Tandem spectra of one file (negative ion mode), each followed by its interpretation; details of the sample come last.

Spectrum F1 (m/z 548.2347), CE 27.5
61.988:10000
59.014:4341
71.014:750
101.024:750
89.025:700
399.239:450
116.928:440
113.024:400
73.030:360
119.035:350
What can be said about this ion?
Best ion formula, uncertain: C24H38NO13-. Estimated probability 0.57.
Peak formulas, by exact mass: 399.239 C21H35O7-; 113.024 C5H5O3-; 101.024 C4H5O3-; 89.025 C3H5O3-; 71.014 C3H3O2-; 59.014 C2H3O2-

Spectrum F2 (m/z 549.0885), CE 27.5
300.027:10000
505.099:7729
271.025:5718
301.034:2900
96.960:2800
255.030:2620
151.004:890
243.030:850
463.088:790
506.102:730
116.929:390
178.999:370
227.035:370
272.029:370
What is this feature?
Ion C24H21O15-, likely [M-H]- of C24H22O15; structure open. Likely class: Flavonoids. Estimated probability 0.99.
Structure candidates for C24H22O15 [M-H]-, most likely first: Quercetin 3-O-malonylglucoside, O=C(O)CC(=O)OCC1OC(Oc2c(-c3ccc(O)c(O)c3)oc3cc(O)cc(O)c3c2=O)C(O)C(O)C1O, p=0.30; O=C(O)CC(=O)OC1C(Oc2c(-c3ccc(O)c(O)c3)oc3cc(O)cc(O)c3c2=O)OC(CO)C(O)C1O, p=0.08; O=C(O)CC(=O)OC1C(O)C(CO)OC(Oc2c(-c3ccc(O)c(O)c3)oc3cc(O)cc(O)c3c2=O)C1O, p=0.06; other, p=0.56
Peak formulas, by exact mass: 505.099 C23H21O13- (CO2 lost); 300.027 C15H8O7-•; 243.030 C13H7O5-

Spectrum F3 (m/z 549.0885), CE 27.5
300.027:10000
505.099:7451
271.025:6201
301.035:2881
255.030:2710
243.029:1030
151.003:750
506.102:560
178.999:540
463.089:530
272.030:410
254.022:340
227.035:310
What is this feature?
Ion C24H21O15-, likely [M-H]- of C24H22O15; structure open. Likely class: Flavonoids. Estimated probability 0.99.
Structure candidates for C24H22O15 [M-H]-, most likely first: Quercetin 3-O-malonylglucoside, O=C(O)CC(=O)OCC1OC(Oc2c(-c3ccc(O)c(O)c3)oc3cc(O)cc(O)c3c2=O)C(O)C(O)C1O, p=0.30; O=C(O)CC(=O)OC1C(Oc2c(-c3ccc(O)c(O)c3)oc3cc(O)cc(O)c3c2=O)OC(CO)C(O)C1O, p=0.08; O=C(O)CC(=O)OC1C(O)C(CO)OC(Oc2c(-c3ccc(O)c(O)c3)oc3cc(O)cc(O)c3c2=O)C1O, p=0.06; other, p=0.56
Peak formulas, by exact mass: 505.099 C23H21O13- (CO2 lost); 463.089 C21H19O12- (C3H2O3 lost); 300.027 C15H8O7-•

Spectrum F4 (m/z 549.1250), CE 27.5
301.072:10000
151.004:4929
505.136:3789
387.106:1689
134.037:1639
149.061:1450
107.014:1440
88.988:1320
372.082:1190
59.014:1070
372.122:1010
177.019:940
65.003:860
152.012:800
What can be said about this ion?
Ion C25H25O14-, likely [M-H]- of C25H26O14; structure open. Estimated probability 0.97.
Peak formulas, by exact mass: 505.136 C24H25O12- (CO2 lost); 372.122 C20H20O7-•; 301.072 C16H13O6-; 177.019 C9H5O4-; 149.061 C9H9O2-; 134.037 C8H6O2-•; 88.988 C2HO4-; 65.003 C4HO-; 59.014 C2H3O2-

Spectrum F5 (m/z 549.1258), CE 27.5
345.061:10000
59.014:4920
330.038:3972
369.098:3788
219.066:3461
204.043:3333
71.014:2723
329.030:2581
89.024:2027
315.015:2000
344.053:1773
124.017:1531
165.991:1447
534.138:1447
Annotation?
Ion C25H25O14-, likely [M-H]- of C25H26O14; structure open. Estimated probability 0.99.
Peak formulas, by exact mass: 369.098 C20H17O7-; 345.061 C17H13O8-; 330.038 C16H10O8-•; 329.030 C16H9O8-; 219.066 C12H11O4-; 204.043 C11H8O4-•; 124.017 C6H4O3-•; 89.024 C3H5O3-; 71.014 C3H3O2-; 59.014 C2H3O2-

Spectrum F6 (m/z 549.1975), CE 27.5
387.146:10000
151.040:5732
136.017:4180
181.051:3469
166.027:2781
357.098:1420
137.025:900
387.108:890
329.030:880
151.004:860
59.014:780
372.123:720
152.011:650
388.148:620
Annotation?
Ion C27H33O12-, likely [M-H]- of C27H34O12; structure open. Likely class: Lignan glycosides. Estimated probability 0.98.
Structure candidates for C27H34O12 [M-H]-, most likely first: Eucommin A, COc1cc(C2OCC3C(c4cc(OC)c(OC5OC(CO)C(O)C(O)C5O)c(OC)c4)OCC23)ccc1O, p=0.16; Isoeucommin A, COc1cc(C2OCC3C(c4cc(OC)c(O)c(OC)c4)OCC23)ccc1OC1OC(CO)C(O)C(O)C1O, p=0.06; other, p=0.78
Peak formulas, by exact mass: 387.146 C21H23O7-; 357.098 C19H17O7-; 329.030 C16H9O8-; 181.051 C9H9O4-; 166.027 C8H6O4-•; 151.040 C8H7O3-; 137.025 C7H5O3-; 136.017 C7H4O3-•; 59.014 C2H3O2-

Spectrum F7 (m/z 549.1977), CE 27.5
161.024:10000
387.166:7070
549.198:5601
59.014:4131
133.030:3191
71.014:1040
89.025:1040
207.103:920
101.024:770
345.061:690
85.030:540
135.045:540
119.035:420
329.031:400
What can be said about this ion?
Composition C27H33O12-; not identified further. Likely class: Fatty Acyls. Estimated probability 1.00.
Peak formulas, by exact mass: 549.198 C27H33O12- precursor; 387.166 C18H27O9-; 329.031 C16H9O8-; 207.103 C12H15O3-; 161.024 C9H5O3-; 135.045 C8H7O2-; 133.030 C8H5O2-; 119.035 C4H7O4-; 101.024 C4H5O3-; 89.025 C3H5O3-; 85.030 C4H5O2-; 71.014 C3H3O2-; 59.014 C2H3O2-

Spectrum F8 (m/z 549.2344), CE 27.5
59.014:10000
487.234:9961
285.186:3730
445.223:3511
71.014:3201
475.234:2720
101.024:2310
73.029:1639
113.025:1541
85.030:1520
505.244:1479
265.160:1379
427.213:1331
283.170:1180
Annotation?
Composition C28H37O11-; not identified further. Estimated probability 0.91.
Peak formulas, by exact mass: 505.244 C27H37O9- (CO2 lost); 487.234 C27H35O8- (CH2O3 lost); 475.234 C26H35O8- (C2H2O3 lost); 445.223 C25H33O7-; 427.213 C25H31O6-; 285.186 C19H25O2-; 265.160 C19H21O-; 113.025 C5H5O3-; 101.024 C4H5O3-; 85.030 C4H5O2-; 73.029 C3H5O2-; 71.014 C3H3O2-; 59.014 C2H3O2-

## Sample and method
Organism listed for the study: Zanthoxylum armatum
Acquired on: Q Exactive
Title: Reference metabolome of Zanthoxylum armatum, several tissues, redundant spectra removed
